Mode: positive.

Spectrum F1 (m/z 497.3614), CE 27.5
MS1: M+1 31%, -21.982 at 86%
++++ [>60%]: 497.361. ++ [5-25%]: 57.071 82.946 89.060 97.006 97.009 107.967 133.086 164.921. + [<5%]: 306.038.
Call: The ion is C30H50NaO4+. This ion alone may not settle the call. Confidence 0.92. Elutes at 8.3 min.
Peak formulas, by exact mass: 497.361 = precursor | 57.071 = C4H9+

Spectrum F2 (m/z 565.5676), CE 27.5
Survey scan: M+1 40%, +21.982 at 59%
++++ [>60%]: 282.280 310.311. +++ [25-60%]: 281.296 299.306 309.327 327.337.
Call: The ion is C36H73N2O2+. Likely class: Fatty Acyls. Confidence 1.00. Elutes at 13.5 min.
Peak formulas, by exact mass: 327.337 = C20H43N2O+ | 310.311 = C20H40NO+ | 309.327 = C20H41N2+ | 299.306 = C18H39N2O+ | 282.280 = C18H36NO+ | 281.296 = C18H37N2+

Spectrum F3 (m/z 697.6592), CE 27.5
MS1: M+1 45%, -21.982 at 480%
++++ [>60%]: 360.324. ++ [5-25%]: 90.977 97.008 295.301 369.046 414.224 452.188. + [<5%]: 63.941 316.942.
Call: The ion is C44H86N2NaO2+. This ion alone may not settle the call. Confidence 0.97. Elutes at 6.9 min.
Peak formulas, by exact mass: 360.324 = C22H43NNaO+ | 295.301 = C20H39O+

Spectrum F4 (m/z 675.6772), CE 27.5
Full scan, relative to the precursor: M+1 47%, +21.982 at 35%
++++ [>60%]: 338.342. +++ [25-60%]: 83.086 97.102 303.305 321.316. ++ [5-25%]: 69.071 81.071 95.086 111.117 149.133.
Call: The ion is C44H87N2O2+. Confidence 0.99. Elutes at 6.9 min.
Peak formulas, by exact mass: 338.342 = C22H44NO+ | 321.316 = C22H41O+ | 303.305 = C22H39+ | 149.133 = C11H17+ | 111.117 = C8H15+ | 97.102 = C7H13+ | 95.086 = C7H11+ | 83.086 = C6H11+ | 81.071 = C6H9+ | 69.071 = C5H9+

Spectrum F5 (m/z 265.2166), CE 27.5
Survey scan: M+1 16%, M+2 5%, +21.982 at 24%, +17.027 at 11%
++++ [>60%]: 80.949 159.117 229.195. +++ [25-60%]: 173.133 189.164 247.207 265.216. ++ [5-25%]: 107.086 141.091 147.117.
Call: The ion is C17H29O2+. Confidence 0.95. Elutes at 1.6 min.
Peak formulas, by exact mass: 265.216 = precursor | 247.207 = C17H27O+ loss of H2O | 229.195 = C17H25+ loss of 2 H2O | 189.164 = C14H21+ loss of C3H8O2 | 147.117 = C11H15+ | 141.091 = C8H13O2+ | 107.086 = C8H11+

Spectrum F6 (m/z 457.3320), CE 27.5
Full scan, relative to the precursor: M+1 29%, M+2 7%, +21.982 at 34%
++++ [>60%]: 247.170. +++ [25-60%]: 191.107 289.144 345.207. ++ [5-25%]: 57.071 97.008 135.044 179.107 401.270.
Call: Best ion formula, uncertain: C29H45O4+. Confidence 0.51. Elutes at 6.2 min.
Peak formulas, by exact mass: 401.270 = C25H37O4+ loss of C4H8 | 345.207 = C21H29O4+ | 289.144 = C17H21O4+ | 247.170 = C16H23O2+ | 191.107 = C12H15O2+ | 179.107 = C11H15O2+ | 135.044 = C8H7O2+ | 57.071 = C4H9+

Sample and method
Mass spectrometer: Thermo Q Exactive Orbitrap
Study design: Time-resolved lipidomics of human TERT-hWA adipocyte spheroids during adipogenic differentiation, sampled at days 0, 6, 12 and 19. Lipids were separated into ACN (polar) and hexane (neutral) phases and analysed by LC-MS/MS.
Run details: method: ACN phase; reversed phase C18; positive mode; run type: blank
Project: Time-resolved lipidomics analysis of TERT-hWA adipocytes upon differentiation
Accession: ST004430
